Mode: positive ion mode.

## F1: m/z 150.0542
strong (>30%): 150.0548 [precursor] 94.0650 [C6H8N+ (C2O2 lost)] 122.0599 [C7H8NO+ (CO lost)] 56.0497
medium (5-30%): 104.0527 61.0107 67.0542 [C5H7+ (C3HNO2 lost)] 106.0650 [C7H8N+ (CO2 lost)] 133.0316 90.9031 102.0546
weak (<5%): 53.0388 [C4H5+ (C4H3NO2 lost)] 86.0962 87.0261 79.0540 [C6H7+ (C2HNO2 lost)] 132.0441 [C8H6NO+ (H2O lost)] 84.0442 [C4H6NO+ (C4H2O lost)] 74.0236 [C2H4NO2+ (C6H4 lost)] 74.0599 65.0387 105.0697 96.0443 95.0488 108.9136 72.9370 55.9346 93.0568 103.0542
Annotation: Ion formula C8H8NO2+; adduct and structure open. Possibly formed in the source. RT = 67 s

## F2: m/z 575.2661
strong (>30%): 86.0963 [C5H12N+]
medium (5-30%): 84.0441 [C4H6NO+] 242.1494 [C11H20N3O3+] 241.0799 [C8H11N5O4+•] 187.0709 [C7H11N2O4+] 102.0546 [C4H8NO2+] 69.0698 [C5H9+] 84.0805 [C5H10N+] 316.1138 [C12H18N3O7+] 371.1912 334.1245 [C12H20N3O8+] 70.0649 [C4H8N+] 101.0707 [C4H9N2O+]
weak (<5%): 167.0814 [C8H11N2O2+] 129.0657 [C5H9N2O2+] 469.5047 129.1015 256.7093 191.7729 207.0258 145.8980 78.0762 55.9540
Annotation: Ion C23H39N6O11+, likely [M+H]+ of C23H38N6O11; structure open. RT = 179 s

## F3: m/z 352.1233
strong (>30%): 162.0547 [C9H8NO2+] 72.0807 [C4H10N+] 84.0806 [C5H10N+]
medium (5-30%): 120.0806 [C8H10N+] 316.1020 [C13H18NO8+ (2 H2O lost)] 179.0338 [C9H7O4+] 190.0498 [C10H8NO3+] 151.0390 [C8H7O3+] 70.0650 [C4H8N+] 121.0283 [C7H5O2+] 334.1125 [C13H20NO9+ (H2O lost)] 208.0597 [C10H10NO4+] 136.0755 [C8H10NO+] 171.1131 196.0604 122.0604 [C7H8NO+] 178.0498 [C9H8NO3+] 81.0332 [C5H5O+] 86.0962 [C5H12N+] 123.0439 [C7H7O2+] 150.0549 [C8H8NO2+] 129.1020 182.0809 [C9H12NO3+] 85.0283 [C4H5O2+] 60.0444 [C2H6NO+] 127.0388 [C6H7O3+] 95.0490 [C6H7O+] 84.0444 [C4H6NO+]
Annotation: Ion formula C13H22NO10+; adduct and structure open. Likely class: Organooxygen compounds. RT = 186 s

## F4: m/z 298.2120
strong (>30%): 110.0712 [C5H8N3+] 298.2120 [precursor]
medium (5-30%): 252.2061 [C14H26N3O+ (CH2O2 lost)] 156.0765 [C6H10N3O2+] 95.0603 [C5H7N2+] 69.0699 [C5H9+] 55.0543 [C4H7+] 83.0602 [C4H7N2+]
weak (<5%): 93.0446 [C5H5N2+] 111.0554 70.0650 209.0448 112.0867 248.8319 112.1286 74.0797 156.0879 162.8823 135.9762 60.0467
Annotation: Ion C15H28N3O3+, likely [M+H]+ of C15H27N3O3; structure open. RT = 234 s

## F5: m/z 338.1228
strong (>30%): 55.0181 [C3H3O+] 184.0603 [C8H10NO4+] 209.0804 [C11H13O4+] 177.0546 [C10H9O3+] 142.0500 [C6H8NO3+]
medium (5-30%): 114.0552 [C5H8NO2+] 84.0444 [C4H6NO+] 338.1221 [precursor] 256.0821 [C11H14NO6+ (C5H6O lost)] 149.0595 [C9H9O2+] 292.1176 [C15H18NO5+ (CH2O2 lost)] 120.0806 [C8H10N+] 255.0797 191.1182 103.0541 [C8H7+] 68.0494 [C4H6N+] 130.0497 [C5H8NO3+] 121.0640 [C8H9O+] 194.0811 [C10H12NO3+] 84.0806 [C5H10N+] 302.1014 [C16H16NO5+ (2 H2O lost)] 107.0491 [C7H7O+] 131.0493 [C9H7O+]
weak (<5%): 228.1033 127.0382 [C6H7O3+] 90.8713 79.0537 78.1024
Annotation: Ion C16H20NO7+, likely [M+H]+ of C16H19NO7; structure open. RT = 234 s.
Ranked candidates for C16H19NO7 [M+H]+: COc1cc(C(=O)CCN2C(=O)CCC2C(=O)O)cc(OC)c1O (in silico): 0.13 | not listed: 0.87

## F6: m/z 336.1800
strong (>30%): 265.1216 [C18H17O2+ (H9NO3 lost)] 133.0646 [C9H9O+]
medium (5-30%): 145.0646 [C10H9O+] 131.0489 [C9H7O+] 107.0490 [C7H7O+] 146.0603 255.0801 171.0805 [C12H11O+] 72.0807 283.1317 [C18H19O3+ (2 H2O + NH3 lost)] 105.0697 [C8H9+] 237.0907 [C16H13O2+ (C2H13NO3 lost)] 120.0807 70.0652 147.0804 [C10H11O+]
weak (<5%): 79.0541 [C6H7+] 143.0854 [C11H11+] 192.0628 239.1064 233.9958 121.0649 191.8080 140.9259
Annotation: Ion C18H26NO5+, likely [M+NH4]+ of C18H22O5; structure open. RT = 239 s

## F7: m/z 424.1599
strong (>30%): 161.0595 [C10H9O2+] 203.0699 [C12H11O3+] 149.0597 [C9H9O2+] 371.1105 [C20H19O7+ (2 H2O + NH3 lost)]
medium (5-30%): 195.0649 [C10H11O4+] 221.0801 [C12H13O4+] 121.0647 [C8H9O+] 285.1114 [C17H17O4+] 107.0491 [C7H7O+] 137.0596 [C8H9O2+] 86.0963 327.1203 91.0634 70.0651 247.0601 [C13H11O5+] 153.0541 [C8H9O3+] 175.0766 402.2423 118.0859 191.2326 105.9970 66.0149
Annotation: Ion C20H26NO9+, likely [M+NH4]+ of C20H22O9; structure open. RT = 256 s.
Ranked candidates for C20H22O9 [M+NH4]+: COc1cc(C(O)C(Oc2ccc(CCC(=O)O)cc2OC)C(=O)O)ccc1O (in silico): 0.15 | COC(=O)C(c1ccc(O)c(OC)c1)C(CO)Oc1ccc(C(=O)O)cc1OC: 0.03 | not listed: 0.82

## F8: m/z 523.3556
strong (>30%): 478.2975 [C27H44NO4S+ (C2H7N lost)] 75.0262 [C3H7S+]
medium (5-30%): 460.2856 [C27H42NO3S+ (C2H9NO lost)] 92.0527 [C3H10NS+] 243.1370 [C16H19O2+] 351.2315 [C16H35N2O4S+] 209.1316 197.1322 [C15H17+] 446.3067 [C27H44NO2S+ (C2H7NO2 lost)] 107.0853 [C8H11+] 199.1476 [C15H19+]
weak (<5%): 105.0696 [C8H9+] 369.2417 333.2204 [C16H33N2O3S+] 171.1165 [C13H15+] 93.0698 [C7H9+] 145.1010 [C11H13+] 95.0855 [C7H11+] 442.2797 227.1435 464.3219 159.1160 119.0854 223.1475 133.1009 157.1011 305.2221 81.0699
Annotation: Ion formula C29H51N2O4S+; adduct and structure open. Another ion of the same compound would help confirm this. RT = 352 s

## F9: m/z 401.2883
strong (>30%): 279.2315 [C18H31O2+] 95.0854 [C7H11+] 81.0697 [C6H9+] 67.0542 [C5H7+] 87.0439 [C4H7O2+]
medium (5-30%): 109.1009 [C8H13+] 93.0697 [C7H9+] 107.0854 [C8H11+] 69.0698 [C5H9+] 261.2203 55.0544 [C4H7+] 123.1166 [C9H15+] 121.1010 [C9H13+] 135.1166 [C10H15+] 79.0541 [C6H7+] 297.2408 [C18H33O3+] 97.0646 [C6H9O+] 243.2095 71.0491 [C4H7O+] 119.0851 [C9H11+] 83.0853 [C6H11+] 161.1325 [C12H17+] 105.0698 [C8H9+] 133.1011 [C10H13+] 383.2761 147.1165 [C11H15+] 85.0648 [C5H9O+] 97.1008 [C7H13+]
Annotation: Best ion formula, uncertain: C22H41O6+. RT = 397 s

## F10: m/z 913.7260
strong (>30%): 439.3563 [C30H47O2+] 95.0854 [C7H11+] 421.3449 [C30H45O+] 93.0698 [C7H9+] 107.0855 [C8H11+] 245.1897 [C17H25O+]
medium (5-30%): 119.0855 [C9H11+] 109.1014 [C8H13+] 121.1013 [C9H13+] 81.0698 [C6H9+] 133.1011 [C10H13+] 135.1169 [C10H15+] 219.1742 [C15H23O+] 159.1167 [C12H15+] 145.1012 [C11H13+] 457.3651 [C30H49O3+] 149.1325 [C11H17+] 105.0698 [C8H9+] 175.1481 [C13H19+] 227.1789 [C17H23+] 201.1633 [C15H21+] 139.1116 [C9H15O+] 123.1168 [C9H15+] 215.1786 [C16H23+] 187.1482 [C14H19+] 161.1325 [C12H17+] 69.0698 [C5H9+] 147.1164 [C11H15+]
Annotation: Ion formula C60H97O6+; adduct and structure open. RT = 476 s

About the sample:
Source: Mus musculus
Mass spectrometer: Q Exactive
Preparation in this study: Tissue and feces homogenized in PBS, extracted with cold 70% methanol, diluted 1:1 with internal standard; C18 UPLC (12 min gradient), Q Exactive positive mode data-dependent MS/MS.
Genotype: Baat knockout
Extract: 70% methanol
Material: feces
Project: BAAT knockout mouse metabolome
MassIVE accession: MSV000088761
